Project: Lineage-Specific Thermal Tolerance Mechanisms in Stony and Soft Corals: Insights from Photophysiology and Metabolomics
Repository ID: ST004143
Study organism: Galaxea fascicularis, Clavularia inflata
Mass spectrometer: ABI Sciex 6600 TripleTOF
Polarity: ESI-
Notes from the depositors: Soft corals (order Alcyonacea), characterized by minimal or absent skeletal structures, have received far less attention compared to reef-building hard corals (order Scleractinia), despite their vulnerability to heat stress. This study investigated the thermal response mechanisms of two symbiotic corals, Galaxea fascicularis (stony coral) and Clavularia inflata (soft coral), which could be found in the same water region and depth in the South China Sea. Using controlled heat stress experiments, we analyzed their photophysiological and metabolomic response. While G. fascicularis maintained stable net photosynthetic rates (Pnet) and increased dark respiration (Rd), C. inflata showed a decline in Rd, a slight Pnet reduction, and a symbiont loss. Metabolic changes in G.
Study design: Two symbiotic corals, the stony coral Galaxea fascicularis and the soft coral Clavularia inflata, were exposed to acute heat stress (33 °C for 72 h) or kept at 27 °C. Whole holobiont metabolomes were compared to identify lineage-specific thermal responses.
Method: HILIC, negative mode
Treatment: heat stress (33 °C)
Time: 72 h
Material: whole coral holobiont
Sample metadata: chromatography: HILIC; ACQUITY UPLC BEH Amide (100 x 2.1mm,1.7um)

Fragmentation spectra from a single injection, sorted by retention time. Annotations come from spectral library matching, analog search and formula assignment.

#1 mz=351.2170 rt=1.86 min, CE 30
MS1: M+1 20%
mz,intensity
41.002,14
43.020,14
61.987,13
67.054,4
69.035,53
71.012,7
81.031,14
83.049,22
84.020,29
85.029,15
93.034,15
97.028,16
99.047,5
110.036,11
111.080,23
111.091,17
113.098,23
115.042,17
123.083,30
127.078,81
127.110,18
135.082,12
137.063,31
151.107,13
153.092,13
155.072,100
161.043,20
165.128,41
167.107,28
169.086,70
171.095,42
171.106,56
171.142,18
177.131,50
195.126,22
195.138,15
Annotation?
Ion formula C20H31O5-; adduct and structure open. Estimated probability 0.95.
Peak formulas, by exact mass: 43.020 C2H3O-; 67.054 C5H7-; 69.035 C4H5O-; 83.049 C5H7O-; 85.029 C4H5O2-; 93.034 C6H5O-; 97.028 C5H5O2-; 110.036 C6H6O2-•; 111.080 C7H11O-; 113.098 C7H13O-; 127.078 C7H11O2-; 135.082 C9H11O-; 153.092 C9H13O2-; 155.072 C8H11O3-; 165.128 C11H17O-; 167.107 C10H15O2-; 169.086 C9H13O3-; 195.138 C12H19O2-

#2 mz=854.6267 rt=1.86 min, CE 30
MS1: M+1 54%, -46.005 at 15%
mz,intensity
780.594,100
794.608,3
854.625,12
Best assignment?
Ion formula C48H89NO9P-; adduct and structure open. Class: Glycerophospholipids. Estimated probability 0.94.

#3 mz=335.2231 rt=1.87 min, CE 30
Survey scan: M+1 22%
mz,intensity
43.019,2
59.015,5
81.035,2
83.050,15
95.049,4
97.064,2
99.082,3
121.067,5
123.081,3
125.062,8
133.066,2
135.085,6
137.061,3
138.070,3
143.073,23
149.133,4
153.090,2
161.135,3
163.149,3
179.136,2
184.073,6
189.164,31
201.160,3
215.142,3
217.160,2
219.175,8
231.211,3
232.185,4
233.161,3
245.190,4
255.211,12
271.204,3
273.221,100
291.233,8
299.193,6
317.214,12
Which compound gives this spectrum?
Ion formula C20H31O4-; adduct and structure open. Estimated probability 0.97.
Peak formulas, by exact mass: 59.015 C2H3O2-; 83.050 C5H7O-; 125.062 C7H9O2-; 189.164 C14H21-; 219.175 C15H23O-; 245.190 C17H25O- (loss of C3H6O3); 255.211 C19H27- (loss of CH4O4); 273.221 C19H29O- (loss of CH2O3); 291.233 C19H31O2- (loss of CO2); 317.214 C20H29O3- (loss of H2O)

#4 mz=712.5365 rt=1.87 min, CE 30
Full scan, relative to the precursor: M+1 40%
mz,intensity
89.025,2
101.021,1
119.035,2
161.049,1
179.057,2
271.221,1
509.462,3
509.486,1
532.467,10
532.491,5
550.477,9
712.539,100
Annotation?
Ion formula C40H74NO9-; adduct and structure open. Class: Sphingolipids. Estimated probability 1.00.
Peak formulas, by exact mass: 89.025 C3H5O3-; 119.035 C4H7O4-; 161.049 C9H7NO2-•; 179.057 C6H11O6-; 550.477 C38H62O2-•; 712.539 precursor

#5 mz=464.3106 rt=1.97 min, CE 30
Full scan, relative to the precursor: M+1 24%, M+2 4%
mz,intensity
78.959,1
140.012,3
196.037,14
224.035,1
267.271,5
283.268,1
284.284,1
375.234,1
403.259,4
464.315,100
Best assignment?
Likely formula C23H48NO6P ([M-H]-, ion C23H47NO6P-). Class: Glycerophospholipids. Estimated probability 0.99.
Peak formulas, by exact mass: 78.959 O3P-; 140.012 C2H7NO4P-; 196.037 C5H11NO5P-; 267.271 C18H35O-; 403.259 C21H40O5P- (loss of C2H7NO); 464.315 precursor

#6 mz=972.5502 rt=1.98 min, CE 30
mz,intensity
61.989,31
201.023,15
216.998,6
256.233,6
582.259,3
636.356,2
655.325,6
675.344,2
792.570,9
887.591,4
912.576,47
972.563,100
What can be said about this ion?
Unknown.

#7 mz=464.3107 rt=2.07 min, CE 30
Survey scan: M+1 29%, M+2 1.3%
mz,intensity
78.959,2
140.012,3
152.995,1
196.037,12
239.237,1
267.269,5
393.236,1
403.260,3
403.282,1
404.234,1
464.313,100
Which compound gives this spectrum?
Ion formula C23H47NO6P-; adduct and structure open. Class: Glycerophospholipids. Estimated probability 1.00.
Peak formulas, by exact mass: 78.959 O3P-; 140.012 C2H7NO4P-; 152.995 C3H6O5P-; 196.037 C5H11NO5P-; 239.237 C16H31O-; 267.269 C18H35O-; 403.260 C21H40O5P- (loss of C2H7NO); 464.313 precursor

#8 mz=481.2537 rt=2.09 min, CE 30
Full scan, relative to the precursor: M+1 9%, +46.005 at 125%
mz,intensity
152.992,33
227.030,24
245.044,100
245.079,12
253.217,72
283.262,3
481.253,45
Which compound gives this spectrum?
Ion formula C22H42O9P-; adduct and structure open. Estimated probability 1.00.
Peak formulas, by exact mass: 245.079 C7H18O7P-; 253.217 C16H29O2-; 481.253 precursor

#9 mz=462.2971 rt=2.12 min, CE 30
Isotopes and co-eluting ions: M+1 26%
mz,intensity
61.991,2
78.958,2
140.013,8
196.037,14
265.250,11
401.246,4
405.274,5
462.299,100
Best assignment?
Ion formula C23H45NO6P-; adduct and structure open. Class: Glycerophospholipids. Estimated probability 0.99.
Peak formulas, by exact mass: 78.958 O3P-; 140.013 C2H7NO4P-; 196.037 C5H11NO5P-; 401.246 C21H38O5P- (loss of C2H7NO); 462.299 precursor

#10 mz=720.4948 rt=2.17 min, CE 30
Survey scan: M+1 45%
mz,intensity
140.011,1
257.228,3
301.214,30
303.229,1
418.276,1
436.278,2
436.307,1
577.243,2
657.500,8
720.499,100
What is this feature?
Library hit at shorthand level: PE O-36:6 | C41H72NO7P | [M-H]-.
Peak formulas, by exact mass: 257.228 C19H29-; 720.499 precursor

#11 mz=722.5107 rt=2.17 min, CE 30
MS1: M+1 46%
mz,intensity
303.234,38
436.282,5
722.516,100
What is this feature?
Likely formula C41H74NO7P ([M-H]-, ion C41H73NO7P-). Estimated probability 0.98.
Peak formulas, by exact mass: 303.234 C20H31O2-; 436.282 C21H43NO6P-; 722.516 precursor

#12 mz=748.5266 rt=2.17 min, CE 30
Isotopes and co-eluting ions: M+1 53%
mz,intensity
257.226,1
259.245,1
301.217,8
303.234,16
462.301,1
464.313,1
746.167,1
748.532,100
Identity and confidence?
Likely formula C43H76NO7P ([M-H]-, ion C43H75NO7P-). Class: Glycerophospholipids. Estimated probability 0.99.
Peak formulas, by exact mass: 301.217 C20H29O2-; 303.234 C20H31O2-; 462.301 C23H45NO6P-; 464.313 C23H47NO6P-; 748.532 precursor

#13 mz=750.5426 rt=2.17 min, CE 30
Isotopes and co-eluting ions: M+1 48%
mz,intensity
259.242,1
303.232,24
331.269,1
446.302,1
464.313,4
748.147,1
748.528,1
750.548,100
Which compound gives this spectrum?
Likely formula C43H78NO7P ([M-H]-, ion C43H77NO7P-). Estimated probability 0.98.
Peak formulas, by exact mass: 303.232 C20H31O2-; 464.313 C23H47NO6P-; 750.548 precursor

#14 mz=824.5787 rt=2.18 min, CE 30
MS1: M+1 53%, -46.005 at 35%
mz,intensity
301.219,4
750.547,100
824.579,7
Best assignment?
Ion formula C46H83NO9P-; adduct and structure open. Estimated probability 0.99.

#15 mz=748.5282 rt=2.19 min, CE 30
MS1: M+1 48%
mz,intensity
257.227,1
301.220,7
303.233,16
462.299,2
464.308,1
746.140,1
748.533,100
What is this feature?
Likely formula C43H76NO7P ([M-H]-, ion C43H75NO7P-). Estimated probability 0.99.
Peak formulas, by exact mass: 303.233 C20H31O2-; 462.299 C23H45NO6P-; 748.533 precursor

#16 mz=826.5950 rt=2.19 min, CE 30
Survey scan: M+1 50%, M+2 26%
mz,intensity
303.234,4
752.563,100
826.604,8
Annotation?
[M+CH3COO]- of PC O-36:4, C44H82NO7P. Estimated probability 0.93.
Peak formulas, by exact mass: 303.234 C20H31O2-; 826.604 precursor

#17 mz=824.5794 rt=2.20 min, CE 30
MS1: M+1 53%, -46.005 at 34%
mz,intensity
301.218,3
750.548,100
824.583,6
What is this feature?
Ion formula C46H83NO9P-; adduct and structure open. Class: Glycerophospholipids. Estimated probability 0.99.

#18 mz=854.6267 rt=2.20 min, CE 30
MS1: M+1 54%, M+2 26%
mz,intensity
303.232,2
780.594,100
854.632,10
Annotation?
Likely formula C46H86NO7P ([M+CH3COO]-, ion C48H89NO9P-). Estimated probability 0.94.
